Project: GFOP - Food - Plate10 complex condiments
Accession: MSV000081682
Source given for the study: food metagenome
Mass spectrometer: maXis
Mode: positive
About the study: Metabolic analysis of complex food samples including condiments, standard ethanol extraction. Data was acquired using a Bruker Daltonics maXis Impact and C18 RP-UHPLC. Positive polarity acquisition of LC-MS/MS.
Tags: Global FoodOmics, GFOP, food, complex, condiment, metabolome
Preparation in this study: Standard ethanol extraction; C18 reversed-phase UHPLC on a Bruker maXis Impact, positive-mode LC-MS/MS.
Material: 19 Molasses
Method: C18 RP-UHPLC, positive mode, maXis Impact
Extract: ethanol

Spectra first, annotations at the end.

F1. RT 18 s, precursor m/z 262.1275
    81.0332|9.4 C5H5O+ (loss of C6H15NO5)
    84.0792|17.5 C5H10N+ (loss of C6H10O6)
    87.0303|10.7
    97.0267|13.5 C5H5O2+ (loss of C6H15NO4)
    98.0580|10.7
    112.0382|16.6 C5H6NO2+ (loss of C6H14O4)
    114.0511|9.1
    114.0907|9.5 C6H12NO+ (loss of C5H8O5)
    130.0485|26.3 C5H8NO3+ (loss of C6H12O3)
    130.0856|10.0 C6H12NO2+ (loss of C5H8O4)
    136.0727|8.9
    143.0577|16.2
    150.0921|12.0
    154.0855|23.1 C8H12NO2+ (loss of C3H8O4)
    161.0695|19.2
    196.0936|9.6
    198.1132|37.9
    216.1221|100.0 C10H18NO4+ (loss of CH2O2)
    217.1269|13.3
    242.1022|14.4
    244.1156|31.5 C11H18NO5+ (loss of H2O)
    260.1121|10.9
F2. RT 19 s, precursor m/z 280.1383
    84.0804|8.8 C5H10N+ (loss of C6H12O7)
    87.0309|4.9
    97.0277|3.9 C5H5O2+ (loss of C6H17NO5)
    102.0901|5.1 C5H12NO+ (loss of C6H10O6)
    112.0387|6.9
    114.0905|9.8 C6H12NO+ (loss of C5H10O6)
    126.0898|5.0
    127.0379|7.6
    130.0849|10.8 C6H12NO2+ (loss of C5H10O5)
    143.0568|8.9
    150.0898|5.6 C9H12NO+ (loss of C2H10O6)
    154.0842|7.5 C8H12NO2+ (loss of C3H10O5)
    156.1009|4.9 C8H14NO2+ (loss of C3H8O5)
    161.0670|16.6
    180.1016|5.7
    196.0953|5.8 C10H14NO3+ (loss of CH8O4)
    198.1115|31.2 C10H16NO3+ (loss of CH6O4)
    216.1225|100.0 C10H18NO4+ (loss of CH2O2 + H2O)
    217.1254|9.0
    234.1328|5.5 C10H20NO5+ (loss of CH2O2)
    244.1169|35.8 C11H18NO5+ (loss of 2 H2O)
    262.1274|25.5 C11H20NO6+ (loss of H2O)
F3. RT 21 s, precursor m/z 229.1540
    70.0649|10.1 C4H8N+ (loss of C7H13NO3)
    96.0807|5.1 C6H10N+ (loss of C5H11NO3)
    97.0269|4.1 C5H5O2+ (loss of C6H16N2O)
    98.0593|4.6 C5H8NO+ (loss of C6H13NO2)
    114.0539|8.9 C5H8NO2+ (loss of C6H13NO)
    114.0919|3.9
    124.0730|4.3
    137.0788|3.6
    138.0539|9.0
    139.0614|6.2
    142.0855|100.0 C7H12NO2+ (loss of C4H9NO)
    143.0887|4.3
    147.0918|3.2
    148.0765|3.4
    150.0550|3.1
    152.0704|13.6 C8H10NO2+ (loss of C3H11NO)
    153.0733|3.4
    166.0853|7.5 C9H12NO2+ (loss of C2H9NO)
    167.0702|10.7
    170.0791|4.1 C8H12NO3+ (loss of C3H9N)
    194.0801|9.3
    229.1543|93.0 C11H21N2O3+ (precursor)
F4. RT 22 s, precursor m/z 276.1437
    86.0963|9.4 C5H12N+ (loss of C7H10O6)
    87.0318|11.5
    88.0377|5.3
    97.0278|12.7 C5H5O2+ (loss of C7H17NO4)
    98.0951|9.7 C6H12N+ (loss of C6H10O6)
    112.0384|11.6 C5H6NO2+ (loss of C7H16O4)
    114.0537|5.5 C5H8NO2+ (loss of C7H14O4)
    127.0381|8.0 C6H7O3+ (loss of C6H15NO3)
    128.1059|14.5 C7H14NO+ (loss of C5H8O5)
    130.0491|5.5 C5H8NO3+ (loss of C7H14O3)
    143.0564|8.5
    144.1002|5.1 C7H14NO2+ (loss of C5H8O4)
    145.0719|5.2
    161.0675|22.7
    170.1169|7.3 C9H16NO2+ (loss of C3H6O4)
    212.1279|31.8 C11H18NO3+ (loss of CH2O2 + H2O)
    214.1421|6.3 C11H20NO3+ (loss of CH2O3)
    216.1227|7.7 C10H18NO4+ (loss of C2H4O2)
    230.1378|100.0 C11H20NO4+ (loss of CH2O2)
    231.1419|10.0
    258.1333|26.7 C12H20NO5+ (loss of H2O)
    276.1428|10.9 C12H22NO6+ (precursor)
F5. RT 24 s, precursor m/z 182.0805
    91.0545|13.2 C7H7+ (loss of C2H5NO3)
    93.0548|5.8 C3H9O3+ (loss of C6H3N)
    105.0437|5.8
    107.0586|7.3
    108.0416|6.5
    109.0502|11.9
    110.0586|90.8 C6H8NO+ (loss of C3H4O2)
    122.0586|36.8 C7H8NO+ (loss of C2H4O2)
    123.0430|6.5 C7H7O2+ (loss of C2H5NO)
    123.0679|15.1 C7H9NO+•
    136.0751|94.0 C8H10NO+ (loss of CH2O2)
    137.0576|12.7 C8H9O2+ (loss of CH3NO)
    137.0816|26.3 C8H11NO+•
    138.0616|12.9
    148.0386|24.6 C8H6NO2+ (loss of CH6O)
    148.0762|12.0
    150.0546|7.6 C8H8NO2+ (loss of CH4O)
    162.0888|8.3
    164.0695|21.9 C9H10NO2+ (loss of H2O)
    166.0507|7.5
    180.1037|20.0
    182.0805|100.0 C9H12NO3+ (precursor)
F6. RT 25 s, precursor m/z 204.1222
    69.0687|6.3 C5H9+ (loss of C4H9NO4)
    84.0459|5.5
    88.0385|22.4 C3H6NO2+ (loss of C6H12O2)
    97.0275|16.0 C5H5O2+ (loss of C4H13NO2)
    98.0596|6.0 C5H8NO+ (loss of C4H10O3)
    98.0951|61.0 C6H12N+ (loss of C3H6O4)
    111.0422|17.1 C6H7O2+ (loss of C3H11NO2)
    112.1117|32.9 C7H14N+ (loss of C2H4O4)
    114.0564|5.2
    116.1062|9.0 C6H14NO+ (loss of C3H4O3)
    125.0586|5.1 C7H9O2+ (loss of C2H9NO2)
    132.0450|6.2
    133.0791|9.0
    140.1057|31.8 C8H14NO+ (loss of CH2O2 + H2O)
    144.1019|10.1 C7H14NO2+ (loss of C2H4O2)
    146.0853|4.4
    158.1164|100.0 C8H16NO2+ (loss of CH2O2)
    159.0890|4.7
    160.0786|5.3
    161.0747|4.7
    164.0816|4.6
    174.0893|5.6
F7. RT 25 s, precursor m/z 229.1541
    70.0651|11.6 C4H8N+ (loss of C7H13NO3)
    91.0538|5.4 C7H7+ (loss of C4H14N2O3)
    96.0799|5.8 C6H10N+ (loss of C5H11NO3)
    103.0535|6.3 C8H7+ (loss of C3H14N2O3)
    114.0542|11.8 C5H8NO2+ (loss of C6H13NO)
    121.0648|11.8 C8H9O+ (loss of C3H12N2O2)
    122.0351|6.4
    123.0431|18.4 C7H7O2+ (loss of C4H14N2O)
    124.0508|6.3
    124.0739|6.1 C7H10NO+ (loss of C4H11NO2)
    133.0741|5.6 C8H9N2+ (loss of C3H12O3)
    134.0341|8.5
    137.0591|16.5 C8H9O2+ (loss of C3H12N2O)
    142.0851|100.0 C7H12NO2+ (loss of C4H9NO)
    143.0891|5.4
    147.0899|6.7 C9H11N2+ (loss of C2H10O3)
    149.0589|11.7
    151.0382|7.6
    152.0460|7.4
    167.0696|98.3
    168.0722|9.7
    229.1538|75.1 C11H21N2O3+ (precursor)
F8. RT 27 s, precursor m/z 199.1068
    91.0533|6.6 C7H7+ (loss of C2H8N2O3)
    107.0594|11.4 C6H7N2+ (loss of C3H8O3)
    108.0686|23.8 C6H8N2+•
    109.0754|50.4 C6H9N2+ (loss of C3H6O3)
    118.0626|6.6
    120.0686|7.9
    121.0755|75.5 C7H9N2+ (loss of C2H6O3)
    122.0365|8.5
    122.0804|8.6
    125.0707|22.1 C6H9N2O+ (loss of C3H6O2)
    133.0751|51.7 C8H9N2+ (loss of CH6O3)
    134.0804|11.8
    135.0910|100.0 C8H11N2+ (loss of CH2O2 + H2O)
    136.0939|9.3
    137.0600|30.7 C8H9O2+ (loss of CH6N2O)
    138.0771|10.9 C7H10N2O+•
    145.0773|13.0
    151.0860|17.6 C8H11N2O+ (loss of CH4O2)
    152.0684|9.3
    163.0860|53.6 C9H11N2O+ (loss of 2 H2O)
    181.0962|15.0 C9H13N2O2+ (loss of H2O)
    199.1089|8.0
F9. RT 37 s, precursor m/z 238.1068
    103.0543|4.8 C8H7+ (loss of C4H9NO4)
    105.0696|10.1 C8H9+ (loss of C4H7NO4)
    107.0477|4.6 C7H7O+ (loss of C5H9NO3)
    117.0549|4.8 C5H9O3+ (loss of C7H7NO)
    120.0808|5.6 C8H10N+ (loss of C4H6O4)
    130.0635|8.4 C9H8N+ (loss of C3H8O4)
    131.0464|3.6
    132.0797|100.0 C9H10N+ (loss of C3H6O4)
    133.0814|7.5
    146.0611|4.1
    146.0941|6.4
    148.0747|5.5 C9H10NO+ (loss of C3H6O3)
    150.0546|4.9 C8H8NO2+ (loss of C4H8O2)
    150.0899|3.4
    164.0694|4.3 C9H10NO2+ (loss of C3H6O2)
    172.0738|7.5 C11H10NO+ (loss of CH6O3)
    174.0930|6.6
    178.0829|8.9
    190.0880|6.2
    192.1004|16.3 C11H14NO2+ (loss of CH2O2)
    200.0714|4.1
    236.0910|4.0
F10. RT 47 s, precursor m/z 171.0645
    68.0251|6.5
    79.0167|18.2 C5H3O+ (loss of C3H8O3)
    82.0395|5.0
    83.0485|12.2 C5H7O+ (loss of C3H4O3)
    96.0192|17.4 C5H4O2+•
    97.0286|3.9
    109.0773|3.9
    111.0434|100.0 C6H7O2+ (loss of C2H4O2)
    112.0458|7.1
    113.0222|17.0 C5H5O3+ (loss of C3H6O)
    125.0226|4.8 C6H5O3+ (loss of C2H6O)
    126.0274|6.4
    137.0252|4.5
    139.0355|21.7
    140.0453|8.2
    141.0189|4.7
    151.0506|4.0
F11. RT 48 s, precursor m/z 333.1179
    111.0434|35.4 C6H7O2+
    112.0487|1.9
    121.0378|1.5
    139.0384|35.9 C7H7O3+ (loss of C7H14O6)
    140.0427|2.5
    151.0383|1.4
    153.0521|2.1
    156.0404|1.0
    171.0645|100.0 C8H11O4+ (loss of C6H10O5)
    172.0677|7.2
    173.0705|1.4
    183.0637|2.2
F12. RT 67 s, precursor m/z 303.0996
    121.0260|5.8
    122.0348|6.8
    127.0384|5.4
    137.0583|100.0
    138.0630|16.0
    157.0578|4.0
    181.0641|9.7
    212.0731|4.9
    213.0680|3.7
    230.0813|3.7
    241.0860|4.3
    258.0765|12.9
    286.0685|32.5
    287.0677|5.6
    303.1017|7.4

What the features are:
F1 (262.1275): The ion is C11H20NO6+. Class: Carboxylic acids and derivatives.
Candidates for C11H21NO7 [M+H-H2O]+, with the chance of each: CC(C)C(NCC(=O)C(O)C(O)C(O)CO)C(=O)O: 0.14; N-(1-deoxy-fructopyranos-1-yl)-valine betaine, CC(C)C(NCC1(O)OCC(O)C(O)C1O)C(=O)O: 0.08; N-(1-Deoxy-1-fructosyl)valine, CC(C)C(NCC1(O)OC(CO)C(O)C1O)C(=O)O: 0.07; not listed: 0.71
F2 (280.1383): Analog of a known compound (CC(C)(C)C(N)C(=O)OCC(=O)C(O)C(O)C(O)CO); mass difference -14.0157, -CH2. (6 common, 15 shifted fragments) Ion C11H22NO7+, neutral C11H21NO7. The formula is firmer than the structure.
F3 (229.1540): The ion is C11H21N2O3+.
Candidates, with the chance of each: Tmap, CC(C(=O)N1CCCC1C(=O)[O-])[N+](C)(C)C as [M]+: 0.30; C[N+](C)(C)CCC(=O)N1CCCC1C(=O)O as [M]+ (in silico): 0.03; not listed: 0.67
F4 (276.1437): The ion is C12H22NO6+. Class: Carboxylic acids and derivatives.
F5 (182.0805): Likely formula C9H11NO3 ([M+H]+, ion C9H12NO3+).
Candidates for C9H11NO3 [M+H]+, with the chance of each: 2-(3-amino-4-hydroxyphenyl)propanoic acid, CC(C(=O)O)c1ccc(O)c(N)c1: 0.07; 2-hydroxy-N-(4-hydroxyphenyl)propanamide, CC(O)C(=O)Nc1ccc(O)cc1: 0.03; not listed: 0.90
F6 (204.1222): The ion is C9H18NO4+. Class: Carboxylic acids and derivatives.
F7 (229.1541): The ion is C11H21N2O3+.
Candidates, with the chance of each: Tmap, CC(C(=O)N1CCCC1C(=O)[O-])[N+](C)(C)C as [M]+: 0.30; C[N+](C)(C)CCC(=O)N1CCCC1C(=O)O as [M]+ (in silico): 0.03; not listed: 0.67
F8 (199.1068): Likely formula C9H14N2O3 ([M+H]+, ion C9H15N2O3+). Class: Diazines.
Candidates for C9H14N2O3 [M+H]+, with the chance of each: 2-Methyl-3-(2',3',4'-trihydroxybutyl)pyrazine, Cc1nccnc1CC(O)C(O)CO: 0.36; 4-(6-methylpyrazin-2-yl)butane-1,2,3-triol, Cc1cncc(CC(O)C(O)CO)n1: 0.17; not listed: 0.47
F9 (238.1068): Likely formula C12H15NO4 ([M+H]+, ion C12H16NO4+). Class: Carboxylic acids and derivatives.
Candidates for C12H15NO4 [M+H]+, with the chance of each: 2-(2-carboxyethylamino)-3-phenylpropanoic acid, O=C(O)CCNC(Cc1ccccc1)C(=O)O (in silico): 0.14; 2-(2-phenylethylamino)butanedioic acid, O=C(O)CC(NCCc1ccccc1)C(=O)O: 0.04; not listed: 0.82
F10 (171.0645): The ion is C8H11O4+. Possibly formed in the source.
F11 (333.1179): Likely formula C14H20O9 ([M+H]+, ion C14H21O9+). Class: Organooxygen compounds.
Candidates for C14H20O9 [M+H]+, with the chance of each: Koaburaside, COc1cc(OC2OC(CO)C(O)C(O)C2O)cc(OC)c1O: 0.23; Leonuriside A, COc1cc(O)cc(OC)c1OC1OC(CO)C(O)C(O)C1O: 0.07; COc1ccc(O)c(OC2OC(CO)C(O)C(O)C2O)c1OC: 0.03; COc1cc(OC2OC(CO)C(O)C(O)C2O)cc(O)c1OC: 0.03; not listed: 0.64
F12 (303.0996): No annotation.
